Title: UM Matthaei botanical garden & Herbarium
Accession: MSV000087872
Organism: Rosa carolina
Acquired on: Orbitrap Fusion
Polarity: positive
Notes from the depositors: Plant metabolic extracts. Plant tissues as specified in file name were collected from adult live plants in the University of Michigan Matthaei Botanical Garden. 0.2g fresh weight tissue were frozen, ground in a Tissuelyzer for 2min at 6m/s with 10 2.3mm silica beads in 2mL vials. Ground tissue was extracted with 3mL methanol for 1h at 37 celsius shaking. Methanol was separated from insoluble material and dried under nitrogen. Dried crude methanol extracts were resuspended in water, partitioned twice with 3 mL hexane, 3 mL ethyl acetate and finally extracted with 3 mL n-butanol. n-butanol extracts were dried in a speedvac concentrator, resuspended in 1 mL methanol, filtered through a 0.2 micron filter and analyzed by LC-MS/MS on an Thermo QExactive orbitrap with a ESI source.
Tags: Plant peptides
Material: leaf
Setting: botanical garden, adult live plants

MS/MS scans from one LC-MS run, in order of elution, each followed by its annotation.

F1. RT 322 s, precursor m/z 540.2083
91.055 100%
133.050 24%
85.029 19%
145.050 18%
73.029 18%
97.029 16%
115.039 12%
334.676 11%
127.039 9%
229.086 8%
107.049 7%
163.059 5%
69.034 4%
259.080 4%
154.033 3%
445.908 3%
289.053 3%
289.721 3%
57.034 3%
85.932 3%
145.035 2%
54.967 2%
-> Likely formula C25H30O12 ([M+NH4]+, ion C25H34NO12+).
Peak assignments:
229.086 C14H13O3+
163.059 C6H11O5+
145.050 C6H9O4+
133.050 C5H9O4+
127.039 C6H7O3+
115.039 C5H7O3+
107.049 C7H7O+
97.029 C5H5O2+
91.055 C7H7+
85.029 C4H5O2+
73.029 C3H5O2+
69.034 C4H5O+

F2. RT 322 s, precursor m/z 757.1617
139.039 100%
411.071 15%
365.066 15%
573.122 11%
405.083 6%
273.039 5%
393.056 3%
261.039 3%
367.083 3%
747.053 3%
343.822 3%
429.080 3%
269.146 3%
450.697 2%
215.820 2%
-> Formula C35H32O19 ([M+H]+), rings plus double bonds: 20. No structure assigned.
Peak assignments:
411.071 C21H15O9+
405.083 C19H17O10+
365.066 C20H13O7+
273.039 C14H9O6+
139.039 C7H7O3+

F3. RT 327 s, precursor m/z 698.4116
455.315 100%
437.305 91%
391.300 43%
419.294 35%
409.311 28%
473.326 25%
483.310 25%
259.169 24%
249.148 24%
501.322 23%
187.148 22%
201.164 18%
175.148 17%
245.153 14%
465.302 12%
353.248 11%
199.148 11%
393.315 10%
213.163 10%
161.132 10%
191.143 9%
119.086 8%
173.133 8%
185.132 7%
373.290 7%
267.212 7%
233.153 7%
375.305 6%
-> Likely formula C36H56O12 ([M+NH4]+, ion C36H60NO12+). Likely class: Prenol lipids.
Peak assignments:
501.322 C30H45O6+
473.326 C29H45O5+
455.315 C29H43O4+
409.311 C28H41O2+
393.315 C28H41O+
375.305 C28H39+
373.290 C28H37+
353.248 C24H33O2+
267.212 C20H27+
259.169 C17H23O2+
249.148 C15H21O3+
245.153 C16H21O2+
233.153 C15H21O2+
213.163 C16H21+
201.164 C15H21+
199.148 C15H19+
191.143 C13H19O+
187.148 C14H19+
185.132 C14H17+
175.148 C13H19+
173.133 C13H17+
161.132 C12H17+
119.086 C9H11+
Chance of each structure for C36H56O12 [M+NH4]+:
Suavissimoside R1, CC1CCC2(C(=O)OC3OC(CO)C(O)C(O)C3O)CCC3(C)C(=CCC4C5(C)CC(O)C(O)C(C)(C(=O)O)C5CCC43C)C2C1(C)O (9%)
CC1(C)CCC2(C(=O)OC3OC(CO)C(O)C(O)C3O)CCC3(C)C(=CCC4C5(C)CC(O)C(O)C(C)(OC=O)C5CCC43C)C2C1O (4%)
not listed (87%)

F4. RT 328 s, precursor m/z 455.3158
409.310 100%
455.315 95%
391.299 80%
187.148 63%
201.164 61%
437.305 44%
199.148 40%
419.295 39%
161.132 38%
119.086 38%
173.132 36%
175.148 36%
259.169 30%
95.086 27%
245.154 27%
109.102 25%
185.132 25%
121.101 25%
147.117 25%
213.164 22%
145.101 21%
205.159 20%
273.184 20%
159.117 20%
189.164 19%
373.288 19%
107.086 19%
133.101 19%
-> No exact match. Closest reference: Platanic acid, CC(=O)C1CCC2(C(=O)O)CCC3(C)C(CCC4C5(C)CCC(O)C(C)(C)C5CCC43C)C12 ([M+H]+ 459.3469), shifted by -4.0313 (-H4). Likely C29H42O4, observed as [M+H]+. The scaffold is a hypothesis. Co-elutes with F3, which gives this ion as a fragment: possibly formed in the source.
Peak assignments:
455.315 C29H43O4+ precursor
437.305 C29H41O3+ (loss of H2O)
419.295 C29H39O2+ (loss of 2 H2O)
409.310 C28H41O2+ (loss of CH2O2)
391.299 C28H39O+ (loss of CH2O2 + H2O)
373.288 C28H37+ (loss of CH6O4)
213.164 C16H21+
205.159 C14H21O+
201.164 C15H21+
199.148 C15H19+
189.164 C14H21+
187.148 C14H19+
185.132 C14H17+
175.148 C13H19+
173.132 C13H17+
161.132 C12H17+
159.117 C12H15+
147.117 C11H15+
145.101 C11H13+
133.101 C10H13+
121.101 C9H13+
119.086 C9H11+
109.102 C8H13+
107.086 C8H11+
95.086 C7H11+

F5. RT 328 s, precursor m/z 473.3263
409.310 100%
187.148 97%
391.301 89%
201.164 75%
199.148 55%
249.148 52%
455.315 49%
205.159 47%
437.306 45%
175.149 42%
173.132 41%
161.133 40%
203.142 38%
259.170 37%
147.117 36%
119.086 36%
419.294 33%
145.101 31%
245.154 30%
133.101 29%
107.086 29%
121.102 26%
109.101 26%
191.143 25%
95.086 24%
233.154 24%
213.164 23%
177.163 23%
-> Ion formula C29H45O5+; adduct and structure open. Likely class: Prenol lipids.
Peak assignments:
455.315 C29H43O4+ (loss of H2O)
437.306 C29H41O3+ (loss of 2 H2O)
419.294 C29H39O2+ (loss of 3 H2O)
409.310 C28H41O2+ (loss of CH2O2 + H2O)
391.301 C28H39O+ (loss of CH6O4)
259.170 C17H23O2+
249.148 C15H21O3+
245.154 C16H21O2+
233.154 C15H21O2+
213.164 C16H21+
205.159 C14H21O+
203.142 C14H19O+
201.164 C15H21+
199.148 C15H19+
191.143 C13H19O+
187.148 C14H19+
177.163 C13H21+
175.149 C13H19+
173.132 C13H17+
161.133 C12H17+
147.117 C11H15+
145.101 C11H13+
133.101 C10H13+
121.102 C9H13+
119.086 C9H11+
109.101 C8H13+
107.086 C8H11+
95.086 C7H11+

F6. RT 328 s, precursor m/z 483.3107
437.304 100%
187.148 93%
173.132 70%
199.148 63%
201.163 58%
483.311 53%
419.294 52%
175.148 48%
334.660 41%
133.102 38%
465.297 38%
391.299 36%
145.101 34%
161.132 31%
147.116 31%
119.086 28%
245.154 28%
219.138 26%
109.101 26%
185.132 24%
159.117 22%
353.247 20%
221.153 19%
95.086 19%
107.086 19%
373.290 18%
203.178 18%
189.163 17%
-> Ion formula C30H43O5+; adduct and structure open.
Peak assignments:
483.311 C30H43O5+ precursor
437.304 C29H41O3+ (loss of CH2O2)
419.294 C29H39O2+ (loss of CH2O2 + H2O)
391.299 C28H39O+ (loss of C2H4O4)
373.290 C28H37+
353.247 C24H33O2+
245.154 C16H21O2+
221.153 C14H21O2+
219.138 C14H19O2+
201.163 C15H21+
199.148 C15H19+
189.163 C14H21+
187.148 C14H19+
185.132 C14H17+
175.148 C13H19+
173.132 C13H17+
161.132 C12H17+
159.117 C12H15+
147.116 C11H15+
145.101 C11H13+
133.102 C10H13+
119.086 C9H11+
109.101 C8H13+
107.086 C8H11+
95.086 C7H11+

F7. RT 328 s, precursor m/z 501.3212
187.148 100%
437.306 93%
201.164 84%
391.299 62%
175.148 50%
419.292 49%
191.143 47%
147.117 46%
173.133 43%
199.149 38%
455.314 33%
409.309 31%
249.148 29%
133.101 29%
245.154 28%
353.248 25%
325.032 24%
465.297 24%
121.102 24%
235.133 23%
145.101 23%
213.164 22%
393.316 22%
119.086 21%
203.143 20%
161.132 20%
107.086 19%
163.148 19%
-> Ion formula C30H45O6+; adduct and structure open. Likely class: Prenol lipids.
Peak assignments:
455.314 C29H43O4+ (loss of CH2O2)
437.306 C29H41O3+ (loss of CH2O2 + H2O)
409.309 C28H41O2+ (loss of C2H4O4)
393.316 C28H41O+
391.299 C28H39O+
353.248 C24H33O2+
249.148 C15H21O3+
245.154 C16H21O2+
235.133 C14H19O3+
213.164 C16H21+
203.143 C14H19O+
201.164 C15H21+
199.149 C15H19+
191.143 C13H19O+
187.148 C14H19+
175.148 C13H19+
173.133 C13H17+
163.148 C12H19+
161.132 C12H17+
147.117 C11H15+
145.101 C11H13+
133.101 C10H13+
121.102 C9H13+
119.086 C9H11+
107.086 C8H11+

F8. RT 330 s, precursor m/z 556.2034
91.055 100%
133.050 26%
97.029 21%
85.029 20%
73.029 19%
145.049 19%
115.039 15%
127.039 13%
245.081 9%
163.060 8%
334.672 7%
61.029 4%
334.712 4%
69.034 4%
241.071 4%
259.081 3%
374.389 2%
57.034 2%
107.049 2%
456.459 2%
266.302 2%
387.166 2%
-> Likely formula C25H30O13 ([M+NH4]+, ion C25H34NO13+).
Peak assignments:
245.081 C14H13O4+
163.060 C6H11O5+
145.049 C6H9O4+
133.050 C5H9O4+
127.039 C6H7O3+
115.039 C5H7O3+
97.029 C5H5O2+
91.055 C7H7+
85.029 C4H5O2+
73.029 C3H5O2+
61.029 C2H5O2+
Chance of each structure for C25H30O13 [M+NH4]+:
O=C(OCc1ccccc1)c1cc(O)ccc1OC1OC(COC2OCC(O)C(O)C2O)C(O)C(O)C1O (in silico) (8%)
O=C(OCc1ccccc1)c1c(O)cccc1OC1OC(COC2OCC(O)C(O)C2O)C(O)C(O)C1O (in silico) (5%)
O=C(OCc1ccccc1)c1ccc(OC2OC(COC3OCC(O)C(O)C3O)C(O)C(O)C2O)cc1O (4%)
not listed (83%)

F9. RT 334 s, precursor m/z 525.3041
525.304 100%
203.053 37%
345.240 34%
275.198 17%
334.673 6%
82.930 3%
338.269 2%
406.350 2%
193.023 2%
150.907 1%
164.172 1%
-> Likely formula C26H46O9 ([M+Na]+, ion C26H46NaO9+). Likely class: Prenol lipids.
Peak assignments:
525.304 C26H46NaO9+ precursor
345.240 C20H34NaO3+
275.198 C16H28NaO2+
203.053 C6H12NaO6+

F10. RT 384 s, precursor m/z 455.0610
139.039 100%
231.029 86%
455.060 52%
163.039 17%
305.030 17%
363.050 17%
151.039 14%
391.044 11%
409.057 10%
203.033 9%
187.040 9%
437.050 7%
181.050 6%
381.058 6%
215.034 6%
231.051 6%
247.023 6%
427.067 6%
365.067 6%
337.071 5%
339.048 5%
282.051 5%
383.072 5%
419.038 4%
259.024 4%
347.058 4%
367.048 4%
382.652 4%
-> Ion formula probably C22H15O11+.
Peak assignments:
455.060 C22H15O11+ precursor
437.050 C22H13O10+ (loss of H2O)
427.067 C21H15O10+ (loss of CO)
409.057 C21H13O9+ (loss of CH2O2)
391.044 C21H11O8+ (loss of CH2O2 + H2O)
365.067 C20H13O7+ (loss of C2H2O4)
363.050 C20H11O7+ (loss of C2H4O4)
337.071 C19H13O6+
305.030 C14H9O8+
259.024 C13H7O6+
247.023 C12H7O6+
231.029 C12H7O5+
215.034 C12H7O4+
203.033 C11H7O4+
187.040 C11H7O3+
163.039 C9H7O3+
151.039 C8H7O3+
139.039 C7H7O3+

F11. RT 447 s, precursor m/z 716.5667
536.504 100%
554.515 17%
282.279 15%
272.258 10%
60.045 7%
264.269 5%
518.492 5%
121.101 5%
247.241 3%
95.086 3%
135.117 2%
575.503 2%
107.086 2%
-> Ion formula C40H78NO9+; adduct and structure open. Likely class: Sphingolipids.
Peak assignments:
554.515 C34H68NO4+
536.504 C34H66NO3+
518.492 C34H64NO2+
282.279 C18H36NO+
272.258 C16H34NO2+
264.269 C18H34N+
121.101 C9H13+
60.045 C2H6NO+

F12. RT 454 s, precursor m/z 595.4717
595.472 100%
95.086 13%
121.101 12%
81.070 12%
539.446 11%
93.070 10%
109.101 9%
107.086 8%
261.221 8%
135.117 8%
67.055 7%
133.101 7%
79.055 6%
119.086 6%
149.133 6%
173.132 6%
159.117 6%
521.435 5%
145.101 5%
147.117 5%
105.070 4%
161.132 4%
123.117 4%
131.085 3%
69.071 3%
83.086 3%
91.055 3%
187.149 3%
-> Ion formula C39H63O4+; adduct and structure open. Likely class: Glycerolipids.
Peak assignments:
595.472 C39H63O4+ precursor
539.446 C36H59O3+ (loss of C3H4O)
521.435 C36H57O2+ (loss of C3H6O2)
261.221 C18H29O+
187.149 C14H19+
173.132 C13H17+
161.132 C12H17+
159.117 C12H15+
149.133 C11H17+
147.117 C11H15+
145.101 C11H13+
135.117 C10H15+
133.101 C10H13+
131.085 C10H11+
123.117 C9H15+
121.101 C9H13+
119.086 C9H11+
109.101 C8H13+
107.086 C8H11+
105.070 C8H9+
95.086 C7H11+
93.070 C7H9+
91.055 C7H7+
83.086 C6H11+
81.070 C6H9+
79.055 C6H7+
69.071 C5H9+
67.055 C5H7+
